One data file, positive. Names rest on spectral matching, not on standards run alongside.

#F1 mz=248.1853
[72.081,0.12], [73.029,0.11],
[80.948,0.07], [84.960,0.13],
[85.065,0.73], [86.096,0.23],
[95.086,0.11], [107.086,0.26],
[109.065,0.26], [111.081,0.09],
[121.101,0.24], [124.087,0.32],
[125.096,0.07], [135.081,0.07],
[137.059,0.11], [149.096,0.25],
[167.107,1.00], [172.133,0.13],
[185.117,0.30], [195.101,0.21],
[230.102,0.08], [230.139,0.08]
Composition C12H26NO4+; not identified further. RT 1.0 min.
Annotated peaks: 73.029 C3H5O2+; 85.065 C5H9O+; 95.086 C7H11+; 107.086 C8H11+; 109.065 C7H9O+; 111.081 C7H11O+; 121.101 C9H13+; 125.096 C8H13O+; 135.081 C9H11O+; 149.096 C10H13O+; 167.107 C10H15O2+; 172.133 C9H18NO2+; 185.117 C10H17O3+

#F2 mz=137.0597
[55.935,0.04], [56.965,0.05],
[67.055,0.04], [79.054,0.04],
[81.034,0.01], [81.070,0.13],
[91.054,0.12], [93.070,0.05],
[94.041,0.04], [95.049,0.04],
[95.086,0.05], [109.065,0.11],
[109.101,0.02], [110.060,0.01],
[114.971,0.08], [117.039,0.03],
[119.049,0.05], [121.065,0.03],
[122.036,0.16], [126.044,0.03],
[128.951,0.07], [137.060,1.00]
Composition C8H9O2+; not identified further. May be an in-source fragment. RT 1.0 min.
Annotated peaks: 67.055 C5H7+; 79.054 C6H7+; 81.034 C5H5O+; 81.070 C6H9+; 91.054 C7H7+; 93.070 C7H9+; 94.041 C6H6O+•; 95.049 C6H7O+; 109.065 C7H9O+; 119.049 C8H7O+; 122.036 C7H6O2+•; 137.060 precursor

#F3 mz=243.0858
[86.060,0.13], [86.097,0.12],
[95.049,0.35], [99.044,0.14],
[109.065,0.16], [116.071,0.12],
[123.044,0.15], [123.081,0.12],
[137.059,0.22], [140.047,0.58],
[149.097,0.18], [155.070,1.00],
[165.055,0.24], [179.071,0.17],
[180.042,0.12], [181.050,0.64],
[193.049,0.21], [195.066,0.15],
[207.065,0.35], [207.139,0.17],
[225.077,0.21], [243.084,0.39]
C11H15O6+ fits the precursor and fragments; [M+H]+ of C11H14O6. Structure not assigned. RT 1.2 min.
Annotated peaks: 95.049 C6H7O+; 99.044 C5H7O2+; 109.065 C7H9O+; 123.044 C7H7O2+; 123.081 C8H11O+; 137.059 C8H9O2+; 140.047 C7H8O3+•; 155.070 C8H11O3+; 165.055 C9H9O3+; 179.071 C10H11O3+; 180.042 C9H8O4+•; 181.050 C9H9O4+; 193.049 C10H9O4+; 195.066 C10H11O4+; 207.065 C11H11O4+; 225.077 C11H13O5+; 243.084 precursor

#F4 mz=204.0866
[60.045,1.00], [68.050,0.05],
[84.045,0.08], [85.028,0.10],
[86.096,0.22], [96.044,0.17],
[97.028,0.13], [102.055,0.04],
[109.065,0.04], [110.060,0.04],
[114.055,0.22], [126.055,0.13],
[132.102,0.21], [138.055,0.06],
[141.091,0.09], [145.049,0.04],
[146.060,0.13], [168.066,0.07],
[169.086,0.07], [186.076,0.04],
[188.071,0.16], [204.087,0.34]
Composition C8H14NO5+; not identified further. RT 0.7 min.
Annotated peaks: 60.045 C2H6NO+; 68.050 C4H6N+; 84.045 C4H6NO+; 85.028 C4H5O2+; 86.096 C5H12N+; 96.044 C5H6NO+; 97.028 C5H5O2+; 102.055 C4H8NO2+; 110.060 C6H8NO+; 114.055 C5H8NO2+; 126.055 C6H8NO2+; 132.102 C6H14NO2+; 138.055 C7H8NO2+; 145.049 C6H9O4+; 168.066 C8H10NO3+; 204.087 precursor

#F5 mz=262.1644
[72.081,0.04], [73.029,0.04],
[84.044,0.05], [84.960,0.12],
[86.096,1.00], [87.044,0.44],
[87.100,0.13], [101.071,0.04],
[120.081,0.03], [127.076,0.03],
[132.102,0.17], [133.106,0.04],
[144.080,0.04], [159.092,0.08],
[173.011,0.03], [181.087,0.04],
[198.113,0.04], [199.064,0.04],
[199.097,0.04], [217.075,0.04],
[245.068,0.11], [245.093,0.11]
Ion C12H24NO5+, likely [M+H]+ of C12H23NO5; structure open. Class: Carboxylic acids and derivatives. RT 0.8 min.
Annotated peaks: 73.029 C3H5O2+; 84.044 C4H6NO+; 86.096 C5H12N+; 87.044 C4H7O2+; 132.102 C6H14NO2+; 144.080 C10H10N+

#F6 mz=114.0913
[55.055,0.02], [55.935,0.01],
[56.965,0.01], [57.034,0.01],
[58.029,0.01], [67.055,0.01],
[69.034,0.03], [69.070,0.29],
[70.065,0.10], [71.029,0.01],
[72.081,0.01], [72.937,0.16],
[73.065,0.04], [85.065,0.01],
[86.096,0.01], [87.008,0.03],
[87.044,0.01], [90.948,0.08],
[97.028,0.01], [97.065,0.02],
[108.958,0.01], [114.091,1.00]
Composition C6H12NO+; not identified further. May be an in-source fragment. RT 0.8 min.
Annotated peaks: 55.055 C4H7+; 58.029 C2H4NO+; 67.055 C5H7+; 69.034 C4H5O+; 69.070 C5H9+; 70.065 C4H8N+; 72.081 C4H10N+; 73.065 C4H9O+; 97.065 C6H9O+; 114.091 precursor

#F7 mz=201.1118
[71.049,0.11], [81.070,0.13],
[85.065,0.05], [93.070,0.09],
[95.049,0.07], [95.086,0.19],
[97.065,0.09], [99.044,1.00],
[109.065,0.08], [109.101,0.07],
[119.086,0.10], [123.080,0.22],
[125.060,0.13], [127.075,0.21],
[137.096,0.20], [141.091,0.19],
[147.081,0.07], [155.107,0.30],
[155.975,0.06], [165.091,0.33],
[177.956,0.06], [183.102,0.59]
Ion C10H17O4+, likely [M+H]+ of C10H16O4; structure open. RT 1.4 min.
Annotated peaks: 71.049 C4H7O+; 81.070 C6H9+; 85.065 C5H9O+; 93.070 C7H9+; 95.049 C6H7O+; 95.086 C7H11+; 97.065 C6H9O+; 99.044 C5H7O2+; 109.065 C7H9O+; 109.101 C8H13+; 119.086 C9H11+; 123.080 C8H11O+; 125.060 C7H9O2+; 127.075 C7H11O2+; 137.096 C9H13O+; 141.091 C8H13O2+; 147.081 C10H11O+; 155.107 C9H15O2+; 165.091 C10H13O2+; 183.102 C10H15O3+
Ranked candidates for C10H16O4 [M+H]+: 0.31 6,9-dioxo-decanoic acid, CC(=O)CCC(=O)CCCCC(=O)O; 0.69 other

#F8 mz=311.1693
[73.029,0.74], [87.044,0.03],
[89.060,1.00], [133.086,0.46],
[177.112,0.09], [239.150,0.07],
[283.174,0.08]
Ion C13H27O8+, likely [M+H]+ of C13H26O8; structure open. Class: Carboxylic acids and derivatives. RT 1.0 min.
Annotated peaks: 73.029 C3H5O2+; 89.060 C4H9O2+; 133.086 C6H13O3+; 177.112 C8H17O4+; 239.150 C10H23O6+; 283.174 C12H27O7+
Ranked candidates for C13H26O8 [M+H]+: 0.58 O=COCCOCCOCCOCCOCCOCCO; 0.03 O=C(O)CCOCCOCCOCCOCCOCCO; 0.39 other

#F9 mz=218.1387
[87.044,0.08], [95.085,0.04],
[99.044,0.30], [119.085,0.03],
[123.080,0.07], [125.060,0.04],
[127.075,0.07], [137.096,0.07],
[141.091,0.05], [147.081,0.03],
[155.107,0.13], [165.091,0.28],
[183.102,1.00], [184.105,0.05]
Ion C10H20NO4+, likely [M+NH4]+ of C10H16O4; structure open. RT 1.4 min.
Annotated peaks: 87.044 C4H7O2+; 99.044 C5H7O2+; 123.080 C8H11O+; 125.060 C7H9O2+; 127.075 C7H11O2+; 137.096 C9H13O+; 141.091 C8H13O2+; 155.107 C9H15O2+; 165.091 C10H13O2+; 183.102 C10H15O3+
Ranked candidates for C10H16O4 [M+NH4]+: 0.18 6,9-dioxo-decanoic acid, CC(=O)CCC(=O)CCCCC(=O)O; 0.82 other

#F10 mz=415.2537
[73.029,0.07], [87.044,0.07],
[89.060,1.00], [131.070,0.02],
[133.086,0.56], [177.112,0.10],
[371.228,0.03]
C18H38O10, [M+H]+: Nonaethylene glycol or an isomer (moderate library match). C(COCCOCCOCCO)OCCOCCOCCOCCOCCO. Class: Organic oxygen compounds / Organooxygen compounds. RT 1.1 min.
Annotated peaks: 87.044 C4H7O2+; 89.060 C4H9O2+; 131.070 C6H11O3+; 133.086 C6H13O3+; 177.112 C8H17O4+; 371.228 C16H35O9+

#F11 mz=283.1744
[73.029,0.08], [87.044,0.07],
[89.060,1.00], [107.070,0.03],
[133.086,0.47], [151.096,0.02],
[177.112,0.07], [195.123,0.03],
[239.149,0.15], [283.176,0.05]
Putatively Hexaethylene glycol (C12H26O7, [M+H]+): C(COCCO)OCCOCCOCCOCCO. Compound class: Organic oxygen compounds > Organooxygen compounds. RT 0.8 min.
Annotated peaks: 87.044 C4H7O2+; 89.060 C4H9O2+; 133.086 C6H13O3+; 151.096 C6H15O4+; 177.112 C8H17O4+; 195.123 C8H19O5+; 239.149 C10H23O6+; 283.176 precursor

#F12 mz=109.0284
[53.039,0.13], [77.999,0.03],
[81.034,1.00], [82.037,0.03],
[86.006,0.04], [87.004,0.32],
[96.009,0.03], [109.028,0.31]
Composition C6H5O2+; not identified further. RT 1.2 min.
Annotated peaks: 53.039 C4H5+; 81.034 C5H5O+; 109.028 precursor
Ranked candidates: 0.27 1,4-benzoquinone, O=C1C=CC(=O)C=C1 as [M+H]+; 0.10 5-Hydroxymethyl-2-furancarboxaldehyde, O=Cc1ccc(CO)o1 as [M+H-H2O]+; 0.06 1,2-Benzoquinone, O=C1C=CC=CC1=O as [M+H]+; 0.57 other

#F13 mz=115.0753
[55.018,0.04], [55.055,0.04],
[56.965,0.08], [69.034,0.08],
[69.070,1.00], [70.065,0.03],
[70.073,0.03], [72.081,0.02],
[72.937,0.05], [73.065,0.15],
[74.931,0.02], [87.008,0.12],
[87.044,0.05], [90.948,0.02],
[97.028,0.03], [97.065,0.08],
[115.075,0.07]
Ion C6H11O2+, likely [M+H]+ of C6H10O2; structure open. Class: Lactones. RT 0.7 min.
Annotated peaks: 69.034 C4H5O+; 69.070 C5H9+; 73.065 C4H9O+; 87.044 C4H7O2+; 97.065 C6H9O+; 115.075 precursor

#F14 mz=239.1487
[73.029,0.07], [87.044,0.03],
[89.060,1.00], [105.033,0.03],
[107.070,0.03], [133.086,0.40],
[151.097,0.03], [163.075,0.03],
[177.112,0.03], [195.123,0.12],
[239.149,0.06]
Composition C10H23O6+; not identified further. Class: Organooxygen compounds. May be an in-source fragment. RT 0.9 min.
Annotated peaks: 73.029 C3H5O2+; 89.060 C4H9O2+; 133.086 C6H13O3+; 195.123 C8H19O5+; 239.149 precursor

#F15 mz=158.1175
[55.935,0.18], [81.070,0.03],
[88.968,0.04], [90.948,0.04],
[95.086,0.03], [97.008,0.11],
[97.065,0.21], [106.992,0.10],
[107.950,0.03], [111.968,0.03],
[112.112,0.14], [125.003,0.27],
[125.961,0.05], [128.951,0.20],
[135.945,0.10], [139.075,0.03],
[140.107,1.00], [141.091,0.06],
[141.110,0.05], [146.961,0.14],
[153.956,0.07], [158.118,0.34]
Composition C8H16NO2+; not identified further. RT 0.8 min.
Annotated peaks: 97.065 C6H9O+; 112.112 C7H14N+; 140.107 C8H14NO+; 141.091 C8H13O2+; 158.118 precursor

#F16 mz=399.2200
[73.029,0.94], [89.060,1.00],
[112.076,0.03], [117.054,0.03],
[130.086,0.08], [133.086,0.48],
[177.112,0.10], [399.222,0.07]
Ion C17H35O10+, likely [M+H]+ of C17H34O10; structure open. RT 0.9 min.
Annotated peaks: 73.029 C3H5O2+; 89.060 C4H9O2+; 133.086 C6H13O3+; 177.112 C8H17O4+; 399.222 precursor
Ranked candidates for C17H34O10 [M+H]+: 0.17 O=COCCOCCOCCOCCOCCOCCOCCOCCO (in silico); 0.15 O=C(O)CCOCCOCCOCCOCCOCCOCCOCCO; 0.68 other

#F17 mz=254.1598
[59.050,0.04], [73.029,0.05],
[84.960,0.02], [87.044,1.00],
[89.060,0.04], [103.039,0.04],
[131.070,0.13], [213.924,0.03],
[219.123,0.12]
Ion C10H24NO6+, likely [M+NH4]+ of C10H20O6; structure open. RT 1.1 min.
Annotated peaks: 73.029 C3H5O2+; 87.044 C4H7O2+; 89.060 C4H9O2+; 131.070 C6H11O3+; 219.123 C10H19O5+
Ranked candidates for C10H20O6 [M+NH4]+: 0.07 O=CCOCCOCCOCCOCCO; 0.03 2-[2-[2-(2-hydroxyethoxy)ethoxy]ethoxy]ethyl acetate, CC(=O)OCCOCCOCCOCCO (in silico); 0.90 other

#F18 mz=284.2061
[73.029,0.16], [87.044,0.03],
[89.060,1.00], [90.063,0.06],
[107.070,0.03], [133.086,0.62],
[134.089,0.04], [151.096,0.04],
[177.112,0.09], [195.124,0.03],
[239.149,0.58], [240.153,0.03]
Ion C12H30NO6+, likely [M+NH4]+ of C12H26O6; structure open. Class: Organooxygen compounds. RT 0.9 min.
Annotated peaks: 73.029 C3H5O2+; 89.060 C4H9O2+; 133.086 C6H13O3+; 151.096 C6H15O4+; 239.149 C10H23O6+
Ranked candidates for C12H26O6 [M+NH4]+: 0.54 3,6,9,12,15-Pentaoxaheptadecan-1-ol, CCOCCOCCOCCOCCOCCO; 0.46 other

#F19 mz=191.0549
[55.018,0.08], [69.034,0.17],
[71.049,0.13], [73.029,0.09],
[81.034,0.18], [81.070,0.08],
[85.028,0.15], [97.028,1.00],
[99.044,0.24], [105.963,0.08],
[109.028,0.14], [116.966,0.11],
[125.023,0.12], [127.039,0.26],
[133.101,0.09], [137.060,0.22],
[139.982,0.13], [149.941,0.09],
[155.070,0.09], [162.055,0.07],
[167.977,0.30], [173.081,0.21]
Composition C7H11O6+; not identified further. RT 1.1 min.
Annotated peaks: 55.018 C3H3O+; 69.034 C4H5O+; 71.049 C4H7O+; 73.029 C3H5O2+; 81.034 C5H5O+; 85.028 C4H5O2+; 97.028 C5H5O2+; 99.044 C5H7O2+; 109.028 C6H5O2+; 125.023 C6H5O3+; 127.039 C6H7O3+

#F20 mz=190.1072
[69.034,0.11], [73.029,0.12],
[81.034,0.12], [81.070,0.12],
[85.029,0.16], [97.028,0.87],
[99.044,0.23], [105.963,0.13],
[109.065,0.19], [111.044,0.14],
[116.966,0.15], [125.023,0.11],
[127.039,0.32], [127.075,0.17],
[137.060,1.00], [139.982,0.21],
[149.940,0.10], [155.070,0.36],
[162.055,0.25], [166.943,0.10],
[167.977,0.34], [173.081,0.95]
Composition C8H16NO4+; not identified further. RT 1.3 min.
Annotated peaks: 69.034 C4H5O+; 73.029 C3H5O2+; 81.034 C5H5O+; 81.070 C6H9+; 85.029 C4H5O2+; 97.028 C5H5O2+; 99.044 C5H7O2+; 109.065 C7H9O+; 111.044 C6H7O2+; 127.039 C6H7O3+; 127.075 C7H11O2+; 137.060 C8H9O2+; 155.070 C8H11O3+; 173.081 C8H13O4+

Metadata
Source given for the study: environmental samples
MS platform: Q Exactive
Preparation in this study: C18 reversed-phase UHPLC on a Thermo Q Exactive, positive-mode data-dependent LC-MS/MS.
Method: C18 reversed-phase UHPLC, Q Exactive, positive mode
Data set: EMP 500 Metabolomics
